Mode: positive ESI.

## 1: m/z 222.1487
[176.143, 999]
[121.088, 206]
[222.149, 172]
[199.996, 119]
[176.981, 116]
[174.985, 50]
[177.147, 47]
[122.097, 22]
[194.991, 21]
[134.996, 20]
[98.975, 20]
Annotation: The ion is C13H20NO2+. (p = 1.00). Observed at 5.0 min.
Fragment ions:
- m/z 222.149 C13H20NO2+ precursor
- m/z 176.143 C12H18N+
- m/z 121.088 C8H11N+•

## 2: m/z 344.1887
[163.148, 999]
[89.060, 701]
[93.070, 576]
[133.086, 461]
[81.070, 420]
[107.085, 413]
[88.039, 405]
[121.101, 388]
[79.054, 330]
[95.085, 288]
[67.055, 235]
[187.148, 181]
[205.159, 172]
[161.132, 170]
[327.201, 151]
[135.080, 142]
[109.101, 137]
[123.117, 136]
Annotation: Tentative composition C17H30NO4S+. (p = 0.63). Observed at 4.8 min.
Fragment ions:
- m/z 205.159 C14H21O+
- m/z 187.148 C14H19+
- m/z 163.148 C12H19+
- m/z 161.132 C12H17+
- m/z 135.080 C9H11O+
- m/z 123.117 C9H15+
- m/z 121.101 C9H13+
- m/z 109.101 C8H13+
- m/z 107.085 C8H11+
- m/z 95.085 C7H11+
- m/z 93.070 C7H9+
- m/z 88.039 C3H6NO2+
- m/z 81.070 C6H9+
- m/z 79.054 C6H7+
- m/z 67.055 C5H7+

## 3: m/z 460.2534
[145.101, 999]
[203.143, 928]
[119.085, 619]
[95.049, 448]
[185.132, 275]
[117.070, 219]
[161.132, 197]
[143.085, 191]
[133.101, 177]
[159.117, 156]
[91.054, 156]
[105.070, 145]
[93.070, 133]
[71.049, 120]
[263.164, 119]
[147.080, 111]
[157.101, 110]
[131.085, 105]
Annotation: C22H38NO9+; most likely C22H34O9 as [M+NH4]+. No structure assigned. (p = 0.96). Observed at 5.0 min.
Fragment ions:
- m/z 263.164 C16H23O3+
- m/z 203.143 C14H19O+
- m/z 185.132 C14H17+
- m/z 161.132 C12H17+
- m/z 159.117 C12H15+
- m/z 157.101 C12H13+
- m/z 147.080 C10H11O+
- m/z 145.101 C11H13+
- m/z 143.085 C11H11+
- m/z 131.085 C10H11+
- m/z 119.085 C9H11+
- m/z 117.070 C9H9+
- m/z 105.070 C8H9+
- m/z 95.049 C6H7O+
- m/z 93.070 C7H9+
- m/z 91.054 C7H7+
- m/z 71.049 C4H7O+

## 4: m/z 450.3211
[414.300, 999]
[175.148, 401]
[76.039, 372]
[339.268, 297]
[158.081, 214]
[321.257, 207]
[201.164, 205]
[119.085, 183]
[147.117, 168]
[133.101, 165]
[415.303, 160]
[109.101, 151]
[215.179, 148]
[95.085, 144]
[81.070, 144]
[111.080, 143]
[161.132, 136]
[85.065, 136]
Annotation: [M+H]+ of Glycoursodeoxycholic acid (C26H43NO5); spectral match. CC(CCC(=O)NCC(=O)O)C1CCC2C3C(O)CC4CC(O)CCC4(C)C3CCC12C The isomer glycodeoxycholic acid (CC(CCC(=O)NCC(=O)O)C1CCC2C3CCC4CC(O)CCC4(C)C3CC(O)C12C) fits about as well. (Lipids and lipid-like molecules > Steroids and steroid derivatives). Observed at 5.0 min.
Fragment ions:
- m/z 414.300 C26H40NO3+
- m/z 339.268 C24H35O+
- m/z 321.257 C24H33+
- m/z 215.179 C16H23+
- m/z 201.164 C15H21+
- m/z 175.148 C13H19+
- m/z 161.132 C12H17+
- m/z 158.081 C7H12NO3+
- m/z 147.117 C11H15+
- m/z 119.085 C9H11+
- m/z 109.101 C8H13+
- m/z 95.085 C7H11+
- m/z 85.065 C5H9O+
- m/z 81.070 C6H9+
- m/z 76.039 C2H6NO2+

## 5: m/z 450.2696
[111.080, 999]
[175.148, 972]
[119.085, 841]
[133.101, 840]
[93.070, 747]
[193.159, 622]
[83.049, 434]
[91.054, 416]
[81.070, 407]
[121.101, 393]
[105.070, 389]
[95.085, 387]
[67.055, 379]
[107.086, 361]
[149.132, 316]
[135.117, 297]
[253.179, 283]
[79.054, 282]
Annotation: C21H40NO9+; most likely C21H36O9 as [M+NH4]+. No structure assigned. Likely class: Carboxylic acids and derivatives. (p = 0.98). Observed at 4.9 min.
Fragment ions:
- m/z 253.179 C15H25O3+
- m/z 193.159 C13H21O+
- m/z 175.148 C13H19+
- m/z 149.132 C11H17+
- m/z 135.117 C10H15+
- m/z 121.101 C9H13+
- m/z 119.085 C9H11+
- m/z 111.080 C7H11O+
- m/z 107.086 C8H11+
- m/z 105.070 C8H9+
- m/z 95.085 C7H11+
- m/z 93.070 C7H9+
- m/z 91.054 C7H7+
- m/z 83.049 C5H7O+
- m/z 81.070 C6H9+
- m/z 79.054 C6H7+
- m/z 67.055 C5H7+

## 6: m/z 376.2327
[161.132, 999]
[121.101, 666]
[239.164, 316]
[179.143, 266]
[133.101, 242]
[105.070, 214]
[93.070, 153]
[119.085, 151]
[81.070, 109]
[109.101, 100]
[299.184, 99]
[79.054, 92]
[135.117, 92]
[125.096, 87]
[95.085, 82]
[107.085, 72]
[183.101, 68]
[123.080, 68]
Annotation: C18H34NO7+; most likely C18H30O7 as [M+NH4]+. No structure assigned. (p = 1.00). Observed at 4.8 min.
Fragment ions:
- m/z 299.184 C16H27O5+
- m/z 239.164 C14H23O3+
- m/z 183.101 C10H15O3+
- m/z 179.143 C12H19O+
- m/z 161.132 C12H17+
- m/z 135.117 C10H15+
- m/z 125.096 C8H13O+
- m/z 123.080 C8H11O+
- m/z 121.101 C9H13+
- m/z 119.085 C9H11+
- m/z 109.101 C8H13+
- m/z 107.085 C8H11+
- m/z 105.070 C8H9+
- m/z 95.085 C7H11+
- m/z 93.070 C7H9+
- m/z 81.070 C6H9+
- m/z 79.054 C6H7+

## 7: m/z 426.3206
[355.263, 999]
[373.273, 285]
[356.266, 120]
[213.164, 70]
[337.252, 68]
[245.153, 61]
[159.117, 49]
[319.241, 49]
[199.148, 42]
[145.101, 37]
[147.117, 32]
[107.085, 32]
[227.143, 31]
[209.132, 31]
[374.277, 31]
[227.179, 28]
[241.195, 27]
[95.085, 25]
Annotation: C24H40O5, seen as [M+NH4]+. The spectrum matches cholic acid, CC(CCC(=O)O)C1CCC2C3C(O)CC4CC(O)CCC4(C)C3CC(O)C12C (MSI level 2). Observed at 4.9 min.
Fragment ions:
- m/z 373.273 C24H37O3+
- m/z 355.263 C24H35O2+
- m/z 337.252 C24H33O+
- m/z 227.179 C17H23+
- m/z 227.143 C16H19O+
- m/z 213.164 C16H21+
- m/z 209.132 C16H17+
- m/z 199.148 C15H19+
- m/z 159.117 C12H15+
- m/z 147.117 C11H15+
- m/z 145.101 C11H13+
- m/z 107.085 C8H11+
- m/z 95.085 C7H11+

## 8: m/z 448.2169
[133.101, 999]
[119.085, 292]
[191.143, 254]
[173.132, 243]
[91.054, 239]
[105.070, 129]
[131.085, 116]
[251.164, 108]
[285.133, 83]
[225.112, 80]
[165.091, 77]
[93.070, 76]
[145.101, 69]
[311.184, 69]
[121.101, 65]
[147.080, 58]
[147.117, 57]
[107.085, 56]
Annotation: C20H34NO10+; most likely C20H30O10 as [M+NH4]+. No structure assigned. (p = 0.81). Observed at 4.9 min.
Possible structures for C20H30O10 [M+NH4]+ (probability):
- CC(=O)OC(C)CC(CC(CC1CC(OC(C)=O)CC(=O)O1)OC(C)=O)OC(C)=O, p=29%
- CC(=O)OCC1C(COC(C)=O)C(COC(C)=O)C(COC(C)=O)C1COC(C)=O, p=3%
- none of these, p=68%
Fragment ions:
- m/z 311.184 C17H27O5+
- m/z 285.133 C14H21O6+
- m/z 251.164 C15H23O3+
- m/z 225.112 C12H17O4+
- m/z 191.143 C13H19O+
- m/z 173.132 C13H17+
- m/z 165.091 C10H13O2+
- m/z 147.117 C11H15+
- m/z 147.080 C10H11O+
- m/z 145.101 C11H13+
- m/z 131.085 C10H11+
- m/z 121.101 C9H13+
- m/z 119.085 C9H11+
- m/z 107.085 C8H11+
- m/z 105.070 C8H9+
- m/z 93.070 C7H9+
- m/z 91.054 C7H7+

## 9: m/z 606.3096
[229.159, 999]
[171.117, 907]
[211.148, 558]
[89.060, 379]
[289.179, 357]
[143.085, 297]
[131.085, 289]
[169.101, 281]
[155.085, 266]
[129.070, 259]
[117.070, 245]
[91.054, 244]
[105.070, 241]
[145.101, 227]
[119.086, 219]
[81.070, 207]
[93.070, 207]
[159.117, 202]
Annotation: C28H48NO13+; most likely C28H44O13 as [M+NH4]+. No structure assigned. (p = 0.98). Observed at 5.0 min.
Fragment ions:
- m/z 289.179 C18H25O3+
- m/z 229.159 C16H21O+
- m/z 211.148 C16H19+
- m/z 171.117 C13H15+
- m/z 169.101 C13H13+
- m/z 159.117 C12H15+
- m/z 155.085 C12H11+
- m/z 145.101 C11H13+
- m/z 143.085 C11H11+
- m/z 131.085 C10H11+
- m/z 129.070 C10H9+
- m/z 119.086 C9H11+
- m/z 117.070 C9H9+
- m/z 105.070 C8H9+
- m/z 93.070 C7H9+
- m/z 91.054 C7H7+
- m/z 89.060 C4H9O2+
- m/z 81.070 C6H9+

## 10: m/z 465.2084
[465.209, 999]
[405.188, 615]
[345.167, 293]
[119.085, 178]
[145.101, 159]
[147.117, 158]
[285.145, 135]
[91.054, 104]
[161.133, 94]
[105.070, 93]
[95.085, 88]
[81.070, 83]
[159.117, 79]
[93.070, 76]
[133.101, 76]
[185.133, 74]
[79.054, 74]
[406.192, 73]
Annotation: C22H34NaO9+; most likely C22H34O9 as [M+Na]+. No structure assigned. (p = 0.97). Observed at 4.9 min.
Fragment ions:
- m/z 465.209 C22H34NaO9+ precursor
- m/z 405.188 C20H30NaO7+
- m/z 345.167 C18H26NaO5+
- m/z 285.145 C16H22NaO3+
- m/z 185.133 C14H17+
- m/z 161.133 C12H17+
- m/z 159.117 C12H15+
- m/z 147.117 C11H15+
- m/z 145.101 C11H13+
- m/z 119.085 C9H11+
- m/z 105.070 C8H9+
- m/z 95.085 C7H11+
- m/z 93.070 C7H9+
- m/z 91.054 C7H7+
- m/z 81.070 C6H9+
- m/z 79.054 C6H7+

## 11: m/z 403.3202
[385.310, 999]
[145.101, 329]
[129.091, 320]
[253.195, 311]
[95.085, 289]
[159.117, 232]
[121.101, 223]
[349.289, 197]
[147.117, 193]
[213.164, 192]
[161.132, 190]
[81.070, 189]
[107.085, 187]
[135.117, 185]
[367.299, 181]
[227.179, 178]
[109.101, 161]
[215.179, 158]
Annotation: The ion is C26H43O3+. Likely class: Steroids and steroid derivatives. (p = 1.00). Observed at 4.8 min.
Fragment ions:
- m/z 385.310 C26H41O2+
- m/z 367.299 C26H39O+
- m/z 349.289 C26H37+
- m/z 227.179 C17H23+
- m/z 215.179 C16H23+
- m/z 213.164 C16H21+
- m/z 161.132 C12H17+
- m/z 159.117 C12H15+
- m/z 147.117 C11H15+
- m/z 145.101 C11H13+
- m/z 135.117 C10H15+
- m/z 129.091 C7H13O2+
- m/z 121.101 C9H13+
- m/z 109.101 C8H13+
- m/z 107.085 C8H11+
- m/z 95.085 C7H11+
- m/z 81.070 C6H9+

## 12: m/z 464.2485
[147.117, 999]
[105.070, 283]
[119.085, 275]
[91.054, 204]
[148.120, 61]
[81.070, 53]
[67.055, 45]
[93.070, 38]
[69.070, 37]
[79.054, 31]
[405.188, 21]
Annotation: C21H38NO10+; most likely C21H34O10 as [M+NH4]+. No structure assigned. Likely class: Carboxylic acids and derivatives. (p = 0.95). Observed at 5.1 min.
Fragment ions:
- m/z 147.117 C11H15+
- m/z 119.085 C9H11+
- m/z 105.070 C8H9+
- m/z 91.054 C7H7+
- m/z 81.070 C6H9+
- m/z 67.055 C5H7+

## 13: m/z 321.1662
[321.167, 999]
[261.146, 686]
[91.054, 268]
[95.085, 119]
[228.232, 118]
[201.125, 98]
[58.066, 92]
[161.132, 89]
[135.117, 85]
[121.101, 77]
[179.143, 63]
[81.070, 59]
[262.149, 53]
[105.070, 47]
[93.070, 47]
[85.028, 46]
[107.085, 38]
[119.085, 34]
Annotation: C16H26NaO5+; most likely C16H26O5 as [M+Na]+. No structure assigned. (p = 0.91). Observed at 5.0 min.
Fragment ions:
- m/z 321.167 C16H26NaO5+ precursor
- m/z 261.146 C14H22NaO3+
- m/z 201.125 C12H18NaO+
- m/z 179.143 C12H19O+
- m/z 161.132 C12H17+
- m/z 135.117 C10H15+
- m/z 121.101 C9H13+
- m/z 119.085 C9H11+
- m/z 107.085 C8H11+
- m/z 105.070 C8H9+
- m/z 95.085 C7H11+
- m/z 93.070 C7H9+
- m/z 91.054 C7H7+
- m/z 85.028 C4H5O2+
- m/z 81.070 C6H9+

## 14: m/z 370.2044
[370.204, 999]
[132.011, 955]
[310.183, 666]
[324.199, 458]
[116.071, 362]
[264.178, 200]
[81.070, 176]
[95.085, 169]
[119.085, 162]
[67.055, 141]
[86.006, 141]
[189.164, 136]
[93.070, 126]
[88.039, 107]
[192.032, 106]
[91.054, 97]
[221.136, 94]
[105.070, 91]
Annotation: C19H32NO4S+; most likely C19H31NO4S as [M+H]+. No structure assigned. Likely class: Carboxylic acids and derivatives. (p = 0.88). Observed at 5.1 min.
Fragment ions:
- m/z 370.204 C19H32NO4S+ precursor
- m/z 324.199 C18H30NO2S+
- m/z 310.183 C17H28NO2S+
- m/z 264.178 C16H26NS+
- m/z 192.032 C6H10NO4S+
- m/z 189.164 C14H21+
- m/z 132.011 C4H6NO2S+
- m/z 119.085 C9H11+
- m/z 116.071 C5H10NO2+
- m/z 105.070 C8H9+
- m/z 95.085 C7H11+
- m/z 93.070 C7H9+
- m/z 91.054 C7H7+
- m/z 88.039 C3H6NO2+
- m/z 86.006 C3H4NS+
- m/z 81.070 C6H9+
- m/z 67.055 C5H7+

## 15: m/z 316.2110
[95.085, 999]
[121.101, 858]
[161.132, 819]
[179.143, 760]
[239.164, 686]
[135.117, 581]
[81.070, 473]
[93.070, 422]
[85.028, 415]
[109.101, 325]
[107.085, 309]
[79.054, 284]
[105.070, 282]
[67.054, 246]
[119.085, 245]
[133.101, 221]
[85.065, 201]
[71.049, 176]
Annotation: The ion is C16H30NO5+. (p = 0.99). Observed at 5.0 min.
Fragment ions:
- m/z 239.164 C14H23O3+
- m/z 179.143 C12H19O+
- m/z 161.132 C12H17+
- m/z 135.117 C10H15+
- m/z 121.101 C9H13+
- m/z 119.085 C9H11+
- m/z 109.101 C8H13+
- m/z 107.085 C8H11+
- m/z 105.070 C8H9+
- m/z 95.085 C7H11+
- m/z 93.070 C7H9+
- m/z 85.065 C5H9O+
- m/z 85.028 C4H5O2+
- m/z 81.070 C6H9+
- m/z 79.054 C6H7+
- m/z 71.049 C4H7O+
- m/z 67.054 C5H7+

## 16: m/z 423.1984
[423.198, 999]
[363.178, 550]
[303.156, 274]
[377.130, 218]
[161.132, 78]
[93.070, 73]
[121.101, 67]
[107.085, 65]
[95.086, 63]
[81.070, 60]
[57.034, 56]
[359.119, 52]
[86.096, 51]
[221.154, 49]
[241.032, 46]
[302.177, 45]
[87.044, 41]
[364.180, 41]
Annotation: C20H32NaO8+; most likely C20H32O8 as [M+Na]+. No structure assigned. (p = 0.98). Observed at 5.0 min.
Fragment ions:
- m/z 423.198 C20H32NaO8+ precursor
- m/z 363.178 C18H28NaO6+
- m/z 303.156 C16H24NaO4+
- m/z 241.032 C8H10NaO7+
- m/z 221.154 C14H21O2+
- m/z 161.132 C12H17+
- m/z 121.101 C9H13+
- m/z 107.085 C8H11+
- m/z 95.086 C7H11+
- m/z 93.070 C7H9+
- m/z 87.044 C4H7O2+
- m/z 81.070 C6H9+
- m/z 57.034 C3H5O+

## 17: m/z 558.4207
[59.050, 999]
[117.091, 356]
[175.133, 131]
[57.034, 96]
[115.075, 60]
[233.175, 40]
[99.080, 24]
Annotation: C27H56O10, seen as [M+NH4]+; assigned to PPG (9), CC(O)COC(C)COC(C)COC(C)COC(C)COC(C)COC(C)COC(C)COC(C)CO. Likely class: Organooxygen compounds. (p = 0.97). Observed at 4.8 min.
Possible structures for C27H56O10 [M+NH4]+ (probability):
- PPG (9), CC(O)COC(C)COC(C)COC(C)COC(C)COC(C)COC(C)COC(C)COC(C)CO, p=97%
- none of these, p=3%
Fragment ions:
- m/z 233.175 C12H25O4+
- m/z 175.133 C9H19O3+
- m/z 117.091 C6H13O2+
- m/z 115.075 C6H11O2+
- m/z 59.050 C3H7O+
- m/z 57.034 C3H5O+

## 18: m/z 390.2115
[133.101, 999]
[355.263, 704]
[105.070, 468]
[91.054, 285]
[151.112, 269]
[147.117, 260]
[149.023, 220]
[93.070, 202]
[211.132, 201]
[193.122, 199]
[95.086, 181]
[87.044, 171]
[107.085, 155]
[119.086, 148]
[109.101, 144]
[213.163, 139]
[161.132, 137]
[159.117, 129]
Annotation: C18H32NO8+; most likely C18H28O8 as [M+NH4]+. No structure assigned. (p = 0.97). Observed at 4.9 min.
Possible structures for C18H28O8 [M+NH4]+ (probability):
- [2,4,5-tris(acetyloxymethyl)cyclohexyl]methyl acetate, CC(=O)OCC1CC(COC(C)=O)C(COC(C)=O)CC1COC(C)=O, p=20%
- none of these, p=80%
Fragment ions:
- m/z 213.163 C16H21+
- m/z 211.132 C12H19O3+
- m/z 193.122 C12H17O2+
- m/z 161.132 C12H17+
- m/z 159.117 C12H15+
- m/z 151.112 C10H15O+
- m/z 149.023 C8H5O3+
- m/z 147.117 C11H15+
- m/z 119.086 C9H11+
- m/z 109.101 C8H13+
- m/z 107.085 C8H11+
- m/z 105.070 C8H9+
- m/z 95.086 C7H11+
- m/z 93.070 C7H9+
- m/z 91.054 C7H7+
- m/z 87.044 C4H7O2+

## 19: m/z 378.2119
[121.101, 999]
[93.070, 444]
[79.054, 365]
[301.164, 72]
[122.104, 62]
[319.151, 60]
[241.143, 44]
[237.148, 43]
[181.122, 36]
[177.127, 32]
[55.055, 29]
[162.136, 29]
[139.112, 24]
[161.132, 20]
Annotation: C17H32NO8+; most likely C17H28O8 as [M+NH4]+. No structure assigned. Likely class: Carboxylic acids and derivatives. (p = 0.99). Observed at 4.8 min.
Possible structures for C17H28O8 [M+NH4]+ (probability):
- 4,6,8-triacetyloxynonan-2-yl acetate, CC(=O)OC(C)CC(CC(CC(C)OC(C)=O)OC(C)=O)OC(C)=O, p=21%
- [5-acetyloxy-3,3-bis(2-acetyloxyethyl)pentyl] acetate, CC(=O)OCCC(CCOC(C)=O)(CCOC(C)=O)CCOC(C)=O, p=14%
- [(2R,3R,4R,5S)-3,4,5-triacetyloxynonan-2-yl] acetate, CCCCC(OC(C)=O)C(OC(C)=O)C(OC(C)=O)C(C)OC(C)=O, p=6%
- none of these, p=59%
Fragment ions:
- m/z 301.164 C15H25O6+
- m/z 241.143 C13H21O4+
- m/z 237.148 C14H21O3+
- m/z 121.101 C9H13+
- m/z 93.070 C7H9+
- m/z 79.054 C6H7+

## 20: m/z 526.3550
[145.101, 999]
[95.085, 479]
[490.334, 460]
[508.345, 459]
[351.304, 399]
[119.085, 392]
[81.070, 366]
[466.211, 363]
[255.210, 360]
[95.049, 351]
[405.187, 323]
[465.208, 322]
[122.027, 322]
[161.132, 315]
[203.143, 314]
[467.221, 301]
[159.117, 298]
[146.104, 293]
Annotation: C29H52NO5S+; most likely C29H51NO5S as [M+H]+. No structure assigned. (p = 0.92). Observed at 5.0 min.
Fragment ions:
- m/z 508.345 C29H50NO4S+
- m/z 490.334 C29H48NO3S+
- m/z 351.304 C26H39+
- m/z 255.210 C19H27+
- m/z 203.143 C14H19O+
- m/z 161.132 C12H17+
- m/z 159.117 C12H15+
- m/z 145.101 C11H13+
- m/z 122.027 C3H8NO2S+
- m/z 119.085 C9H11+
- m/z 95.085 C7H11+
- m/z 95.049 C6H7O+
- m/z 81.070 C6H9+

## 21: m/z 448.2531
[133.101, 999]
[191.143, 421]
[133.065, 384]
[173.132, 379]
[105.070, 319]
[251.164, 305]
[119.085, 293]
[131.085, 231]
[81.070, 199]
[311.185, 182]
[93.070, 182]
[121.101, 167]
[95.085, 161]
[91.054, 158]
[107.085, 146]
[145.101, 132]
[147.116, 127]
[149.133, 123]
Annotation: C21H38NO9+; most likely C21H34O9 as [M+NH4]+. No structure assigned. (p = 0.93). Observed at 5.0 min.
Fragment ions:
- m/z 311.185 C17H27O5+
- m/z 251.164 C15H23O3+
- m/z 191.143 C13H19O+
- m/z 173.132 C13H17+
- m/z 149.133 C11H17+
- m/z 147.116 C11H15+
- m/z 145.101 C11H13+
- m/z 133.065 C9H9O+
- m/z 131.085 C10H11+
- m/z 121.101 C9H13+
- m/z 119.085 C9H11+
- m/z 107.085 C8H11+
- m/z 105.070 C8H9+
- m/z 95.085 C7H11+
- m/z 93.070 C7H9+
- m/z 91.054 C7H7+
- m/z 81.070 C6H9+

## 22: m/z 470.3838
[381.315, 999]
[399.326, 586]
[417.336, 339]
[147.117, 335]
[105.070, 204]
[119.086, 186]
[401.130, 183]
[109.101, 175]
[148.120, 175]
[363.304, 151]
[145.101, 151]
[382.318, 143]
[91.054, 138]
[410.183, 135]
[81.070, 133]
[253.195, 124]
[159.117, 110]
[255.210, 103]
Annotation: C27H52NO5+; most likely C27H48O5 as [M+NH4]+. No structure assigned. Likely class: Steroids and steroid derivatives. (p = 0.97). Observed at 5.0 min.
Possible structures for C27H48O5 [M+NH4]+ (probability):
- 5beta-Bufol, CC(CCCC(C)(O)CO)C1CCC2C3C(O)CC4CC(O)CCC4(C)C3CC(O)C12C, p=14%
- 5b-Cholestane-3a,7a,12a,24,25-pentol, CC(CCC(O)C(C)(C)O)C1CCC2C3C(O)CC4CC(O)CCC4(C)C3CC(O)C12C, p=8%
- 5b-Cholestane-3a,7a,12a,23R,25-pentol, CC(CC(O)CC(C)(C)O)C1CCC2C3C(O)CC4CC(O)CCC4(C)C3CC(O)C12C, p=5%
- 5beta-cholestane-3alpha,7alpha,12alpha,24,26-pentol, CC(CO)C(O)CCC(C)C1CCC2C3C(O)CC4CC(O)CCC4(C)C3CC(O)C12C, p=4%
- none of these, p=69%
Fragment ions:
- m/z 417.336 C27H45O3+
- m/z 399.326 C27H43O2+
- m/z 381.315 C27H41O+
- m/z 255.210 C19H27+
- m/z 253.195 C19H25+
- m/z 159.117 C12H15+
- m/z 147.117 C11H15+
- m/z 145.101 C11H13+
- m/z 119.086 C9H11+
- m/z 109.101 C8H13+
- m/z 105.070 C8H9+
- m/z 91.054 C7H7+
- m/z 81.070 C6H9+

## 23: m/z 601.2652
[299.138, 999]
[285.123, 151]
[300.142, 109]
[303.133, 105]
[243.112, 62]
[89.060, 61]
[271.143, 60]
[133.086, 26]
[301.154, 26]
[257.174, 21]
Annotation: The ion is C33H37N4O7+. Likely class: Tetrapyrroles and derivatives. (p = 0.95). Observed at 4.8 min.
Fragment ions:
- m/z 303.133 C16H19N2O4+
- m/z 299.138 C17H19N2O3+
- m/z 285.123 C16H17N2O3+
- m/z 271.143 C16H19N2O2+
- m/z 243.112 C14H15N2O2+

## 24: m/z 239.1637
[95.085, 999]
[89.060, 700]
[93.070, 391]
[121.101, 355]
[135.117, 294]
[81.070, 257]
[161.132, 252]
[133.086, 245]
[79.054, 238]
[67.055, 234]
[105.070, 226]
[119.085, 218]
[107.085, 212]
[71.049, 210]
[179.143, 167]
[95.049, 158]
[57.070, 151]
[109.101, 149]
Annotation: The ion is C14H23O3+. (p = 0.99). Observed at 5.0 min.
Fragment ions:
- m/z 179.143 C12H19O+
- m/z 161.132 C12H17+
- m/z 135.117 C10H15+
- m/z 121.101 C9H13+
- m/z 119.085 C9H11+
- m/z 109.101 C8H13+
- m/z 107.085 C8H11+
- m/z 105.070 C8H9+
- m/z 95.085 C7H11+
- m/z 95.049 C6H7O+
- m/z 93.070 C7H9+
- m/z 81.070 C6H9+
- m/z 79.054 C6H7+
- m/z 71.049 C4H7O+
- m/z 67.055 C5H7+
- m/z 57.070 C4H9+

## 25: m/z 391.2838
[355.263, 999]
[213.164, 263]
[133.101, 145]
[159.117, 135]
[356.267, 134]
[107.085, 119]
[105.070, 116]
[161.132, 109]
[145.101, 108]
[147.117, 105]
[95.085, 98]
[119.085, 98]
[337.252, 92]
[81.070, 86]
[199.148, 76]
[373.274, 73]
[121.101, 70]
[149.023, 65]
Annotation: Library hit: cholic acid; C24H40O5; [M+H-H2O]+; CC(CCC(=O)O)C1CCC2C3C(O)CC4CC(O)CCC4(C)C3CC(O)C12C. The spectrum does not separate it from Muricholic acid (CC(CCC(=O)O)C1CCC2C3C(O)C(O)C4CC(O)CCC4(C)C3CCC12C). Class: Lipids and lipid-like molecules > Steroids and steroid derivatives. Observed at 4.9 min.
Fragment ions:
- m/z 373.274 C24H37O3+
- m/z 355.263 C24H35O2+
- m/z 337.252 C24H33O+
- m/z 213.164 C16H21+
- m/z 199.148 C15H19+
- m/z 161.132 C12H17+
- m/z 159.117 C12H15+
- m/z 147.117 C11H15+
- m/z 145.101 C11H13+
- m/z 121.101 C9H13+
- m/z 119.085 C9H11+
- m/z 107.085 C8H11+
- m/z 105.070 C8H9+
- m/z 95.085 C7H11+
- m/z 81.070 C6H9+

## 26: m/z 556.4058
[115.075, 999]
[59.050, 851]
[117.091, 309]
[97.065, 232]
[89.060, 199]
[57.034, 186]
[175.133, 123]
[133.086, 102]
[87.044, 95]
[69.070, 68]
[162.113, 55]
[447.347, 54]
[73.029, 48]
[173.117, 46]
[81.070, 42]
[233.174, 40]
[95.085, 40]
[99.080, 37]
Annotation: C27H58NO10+; most likely C27H54O10 as [M+NH4]+. No structure assigned. Likely class: Organooxygen compounds. (p = 0.91). Observed at 5.0 min.
Possible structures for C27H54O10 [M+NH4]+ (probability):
- CC(O)COC(C)COC(C)COC(C)COC(C)COC(C)COC(C)COC(C)COCC1CO1 (in silico), p=11%
- CC(CO)OCC(C)OCC(C)OCC(C)OCC(C)OCC(C)OCC(C)OCC(C)OCC1CO1 (in silico), p=3%
- none of these, p=86%
Fragment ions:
- m/z 233.174 C12H25O4+
- m/z 175.133 C9H19O3+
- m/z 173.117 C9H17O3+
- m/z 162.113 C7H16NO3+
- m/z 117.091 C6H13O2+
- m/z 115.075 C6H11O2+
- m/z 97.065 C6H9O+
- m/z 89.060 C4H9O2+
- m/z 87.044 C4H7O2+
- m/z 81.070 C6H9+
- m/z 73.029 C3H5O2+
- m/z 69.070 C5H9+
- m/z 59.050 C3H7O+
- m/z 57.034 C3H5O+

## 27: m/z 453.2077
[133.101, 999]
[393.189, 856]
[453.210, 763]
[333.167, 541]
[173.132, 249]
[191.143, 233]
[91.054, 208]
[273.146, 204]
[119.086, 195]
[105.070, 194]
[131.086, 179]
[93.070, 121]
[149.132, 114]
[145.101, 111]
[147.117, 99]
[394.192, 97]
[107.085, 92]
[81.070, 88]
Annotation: C21H34NaO9+; most likely C21H34O9 as [M+Na]+. No structure assigned. (p = 0.95). Observed at 4.9 min.
Fragment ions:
- m/z 453.210 C21H34NaO9+ precursor
- m/z 393.189 C19H30NaO7+
- m/z 333.167 C17H26NaO5+
- m/z 273.146 C15H22NaO3+
- m/z 191.143 C13H19O+
- m/z 173.132 C13H17+
- m/z 149.132 C11H17+
- m/z 147.117 C11H15+
- m/z 145.101 C11H13+
- m/z 131.086 C10H11+
- m/z 119.086 C9H11+
- m/z 107.085 C8H11+
- m/z 105.070 C8H9+
- m/z 93.070 C7H9+
- m/z 91.054 C7H7+
- m/z 81.070 C6H9+

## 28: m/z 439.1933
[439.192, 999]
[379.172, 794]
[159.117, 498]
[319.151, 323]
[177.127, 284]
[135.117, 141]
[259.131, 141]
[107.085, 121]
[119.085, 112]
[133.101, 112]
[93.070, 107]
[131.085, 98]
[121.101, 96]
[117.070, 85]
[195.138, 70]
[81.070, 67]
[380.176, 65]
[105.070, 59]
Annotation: C20H32NaO9+; most likely C20H32O9 as [M+Na]+. No structure assigned. Likely class: Carboxylic acids and derivatives. (p = 0.97). Observed at 5.0 min.
Fragment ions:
- m/z 439.192 C20H32NaO9+ precursor
- m/z 379.172 C18H28NaO7+
- m/z 319.151 C16H24NaO5+
- m/z 259.131 C14H20NaO3+
- m/z 195.138 C12H19O2+
- m/z 177.127 C12H17O+
- m/z 159.117 C12H15+
- m/z 135.117 C10H15+
- m/z 131.085 C10H11+
- m/z 121.101 C9H13+
- m/z 119.085 C9H11+
- m/z 117.070 C9H9+
- m/z 107.085 C8H11+
- m/z 105.070 C8H9+
- m/z 93.070 C7H9+
- m/z 81.070 C6H9+

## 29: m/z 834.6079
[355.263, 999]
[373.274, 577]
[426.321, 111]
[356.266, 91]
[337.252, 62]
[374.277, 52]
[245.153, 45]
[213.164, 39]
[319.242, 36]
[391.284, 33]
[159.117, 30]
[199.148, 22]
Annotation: The ion is C48H84NO10+. (p = 0.95). Observed at 4.9 min.
Fragment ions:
- m/z 426.321 C24H44NO5+
- m/z 373.274 C24H37O3+
- m/z 355.263 C24H35O2+
- m/z 337.252 C24H33O+
- m/z 245.153 C16H21O2+

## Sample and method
Source: Homo sapiens
Mass spectrometer: Q Exactive
Study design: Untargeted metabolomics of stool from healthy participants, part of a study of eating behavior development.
Extract: ethanol-water (9:1)
Clinical group: healthy
Method: C18 RP-UHPLC, Q Exactive, positive mode
Material: stool
Dataset: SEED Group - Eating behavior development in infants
